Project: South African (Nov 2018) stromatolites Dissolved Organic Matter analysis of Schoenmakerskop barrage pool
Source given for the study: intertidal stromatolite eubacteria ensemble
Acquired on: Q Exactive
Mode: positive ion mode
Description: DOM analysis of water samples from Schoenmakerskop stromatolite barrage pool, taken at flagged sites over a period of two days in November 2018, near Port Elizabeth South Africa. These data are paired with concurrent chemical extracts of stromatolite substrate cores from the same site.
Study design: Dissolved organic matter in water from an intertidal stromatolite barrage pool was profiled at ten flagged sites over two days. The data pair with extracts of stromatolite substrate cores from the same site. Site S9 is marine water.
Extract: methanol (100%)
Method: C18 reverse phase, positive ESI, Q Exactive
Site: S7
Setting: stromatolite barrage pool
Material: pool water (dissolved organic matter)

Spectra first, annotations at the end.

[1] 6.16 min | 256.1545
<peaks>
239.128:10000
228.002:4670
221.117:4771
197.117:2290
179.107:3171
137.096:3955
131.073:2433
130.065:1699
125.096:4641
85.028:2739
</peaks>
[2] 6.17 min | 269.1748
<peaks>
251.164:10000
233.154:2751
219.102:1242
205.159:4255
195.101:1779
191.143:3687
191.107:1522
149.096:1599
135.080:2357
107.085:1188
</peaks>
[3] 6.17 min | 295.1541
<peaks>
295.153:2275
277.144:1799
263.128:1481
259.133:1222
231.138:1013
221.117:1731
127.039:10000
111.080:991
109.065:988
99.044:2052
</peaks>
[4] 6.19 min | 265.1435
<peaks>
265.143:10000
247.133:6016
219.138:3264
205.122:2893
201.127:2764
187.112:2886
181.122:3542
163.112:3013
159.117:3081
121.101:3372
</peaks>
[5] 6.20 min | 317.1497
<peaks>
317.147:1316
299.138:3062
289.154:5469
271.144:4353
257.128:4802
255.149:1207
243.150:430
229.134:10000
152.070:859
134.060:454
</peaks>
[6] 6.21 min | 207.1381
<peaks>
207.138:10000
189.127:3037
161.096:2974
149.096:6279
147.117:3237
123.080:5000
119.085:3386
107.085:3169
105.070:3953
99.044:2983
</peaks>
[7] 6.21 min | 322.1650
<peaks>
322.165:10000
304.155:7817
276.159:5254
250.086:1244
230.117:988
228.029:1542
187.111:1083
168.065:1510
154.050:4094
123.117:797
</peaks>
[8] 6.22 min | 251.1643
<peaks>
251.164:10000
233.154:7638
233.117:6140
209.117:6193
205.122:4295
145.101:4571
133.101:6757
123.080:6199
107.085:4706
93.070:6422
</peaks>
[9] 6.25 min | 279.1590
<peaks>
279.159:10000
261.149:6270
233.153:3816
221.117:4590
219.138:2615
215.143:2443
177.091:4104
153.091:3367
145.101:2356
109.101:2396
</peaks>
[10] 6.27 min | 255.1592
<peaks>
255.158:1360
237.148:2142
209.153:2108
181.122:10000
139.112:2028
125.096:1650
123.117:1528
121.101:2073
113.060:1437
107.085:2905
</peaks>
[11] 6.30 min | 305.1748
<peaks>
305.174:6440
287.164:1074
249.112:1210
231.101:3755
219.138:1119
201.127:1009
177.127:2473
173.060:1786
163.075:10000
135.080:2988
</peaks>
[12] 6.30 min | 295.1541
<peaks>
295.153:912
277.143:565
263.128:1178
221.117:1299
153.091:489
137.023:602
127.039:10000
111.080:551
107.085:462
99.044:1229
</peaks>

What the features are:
1 (256.1545): The ion is C13H22NO4+.
Peak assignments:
85.028 C4H5O2+
125.096 C8H13O+
137.096 C9H13O+
179.107 C11H15O2+ loss of C2H7NO2
197.117 C11H17O3+ loss of C2H5NO
221.117 C13H17O3+ loss of H2O + NH3
239.128 C13H19O4+ loss of NH3
2 (269.1748): Ion C15H25O4+, likely [M+H]+ of C15H24O4; structure open. (p = 0.82).
Peak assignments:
107.085 C8H11+
149.096 C10H13O+
191.107 C12H15O2+ loss of C3H10O2
191.143 C13H19O+ loss of C2H6O3
195.101 C11H15O3+ loss of C4H10O
205.159 C14H21O+ loss of CH2O2 + H2O
233.154 C15H21O2+ loss of 2 H2O
251.164 C15H23O3+ loss of H2O
3 (295.1541): The ion is C16H23O5+.
Peak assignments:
99.044 C5H7O2+
109.065 C7H9O+
111.080 C7H11O+
127.039 C6H7O3+
221.117 C13H17O3+ loss of C3H6O2
231.138 C15H19O2+ loss of CH2O2 + H2O
259.133 C16H19O3+ loss of 2 H2O
263.128 C15H19O4+ loss of CH4O
277.144 C16H21O4+ loss of H2O
295.153 C16H23O5+ precursor
4 (265.1435): The ion is C15H21O4+.
Peak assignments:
159.117 C12H15+
163.112 C11H15O+
181.122 C11H17O2+ loss of C4H4O2
187.112 C13H15O+ loss of C2H6O3
201.127 C14H17O+ loss of CH2O2 + H2O
205.122 C13H17O2+ loss of C2H4O2
219.138 C14H19O2+ loss of CH2O2
247.133 C15H19O3+ loss of H2O
265.143 C15H21O4+ precursor
5 (317.1497): Ion C17H21N2O4+, likely [M+H]+ of C17H20N2O4; structure open. Likely class: Tetrapyrroles and derivatives. (p = 0.86).
Ranked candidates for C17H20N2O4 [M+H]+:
CCC1=C(C)C(=O)NC1=Cc1[nH]c(C=O)c(CCC(=O)O)c1C (in silico) (11%)
CCC1=C(C)C(=Cc2[nH]c(C=O)c(CCC(=O)O)c2C)NC1=O (in silico) (5%)
none of these (84%)
Peak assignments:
134.060 C8H8NO+
152.070 C8H10NO2+
229.134 C14H17N2O+ loss of C3H4O3
255.149 C16H19N2O+ loss of CH2O3
257.128 C15H17N2O2+ loss of C2H4O2
271.144 C16H19N2O2+ loss of CH2O2
289.154 C16H21N2O3+ loss of CO
299.138 C17H19N2O3+ loss of H2O
317.147 C17H21N2O4+ precursor
6 (207.1381): The ion is C13H19O2+.
Peak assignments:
99.044 C5H7O2+
105.070 C8H9+
107.085 C8H11+
119.085 C9H11+ loss of C4H8O2
147.117 C11H15+ loss of C2H4O2
149.096 C10H13O+ loss of C3H6O
161.096 C11H13O+ loss of C2H6O
189.127 C13H17O+ loss of H2O
207.138 C13H19O2+ precursor
7 (322.1650): Ion C17H24NO5+, likely [M+H]+ of C17H23NO5; structure open. (p = 0.95).
Peak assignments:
123.117 C9H15+
154.050 C7H8NO3+
168.065 C8H10NO3+
187.111 C13H15O+
230.117 C14H16NO2+ loss of C3H8O3
276.159 C16H22NO3+ loss of CH2O2
304.155 C17H22NO4+ loss of H2O
322.165 C17H24NO5+ precursor
8 (251.1643): The ion is C15H23O3+.
Peak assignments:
93.070 C7H9+
107.085 C8H11+
205.122 C13H17O2+ loss of C2H6O
209.117 C12H17O3+ loss of C3H6
233.154 C15H21O2+ loss of H2O
251.164 C15H23O3+ precursor
9 (279.1590): Level 3: related to the [M+H-H2O]+ ion of artemisinin, CC1CCC2C(C)C(=O)OC3OC4(C)CCC1C32OO4, with +CH2 (+14.0157 Da). Ion formula C16H23O4+. Treat the relationship as a lead only.
Peak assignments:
109.101 C8H13+
177.091 C11H13O2+
215.143 C15H19O+ loss of CH2O2 + H2O
219.138 C14H19O2+ loss of C2H4O2
221.117 C13H17O3+ loss of C3H6O
233.153 C15H21O2+ loss of CH2O2
261.149 C16H21O3+ loss of H2O
279.159 C16H23O4+ precursor
10 (255.1592): The ion is C14H23O4+. (p = 1.00).
Peak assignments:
107.085 C8H11+
113.060 C6H9O2+
123.117 C9H15+
125.096 C8H13O+
139.112 C9H15O+
181.122 C11H17O2+ loss of C3H6O2
209.153 C13H21O2+ loss of CH2O2
237.148 C14H21O3+ loss of H2O
255.158 C14H23O4+ precursor
11 (305.1748): The ion is C18H25O4+.
Peak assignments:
163.075 C10H11O2+
173.060 C11H9O2+
177.127 C12H17O+
201.127 C14H17O+
219.138 C14H19O2+ loss of C4H6O2
231.101 C14H15O3+ loss of C4H10O
249.112 C14H17O4+ loss of C4H8
287.164 C18H23O3+ loss of H2O
305.174 C18H25O4+ precursor
12 (295.1541): Ion C16H23O5+, likely [M+H]+ of C16H22O5; structure open.
Peak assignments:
99.044 C5H7O2+
107.085 C8H11+
111.080 C7H11O+
127.039 C6H7O3+
137.023 C7H5O3+
153.091 C9H13O2+
221.117 C13H17O3+ loss of C3H6O2
263.128 C15H19O4+ loss of CH4O
277.143 C16H21O4+ loss of H2O
295.153 C16H23O5+ precursor
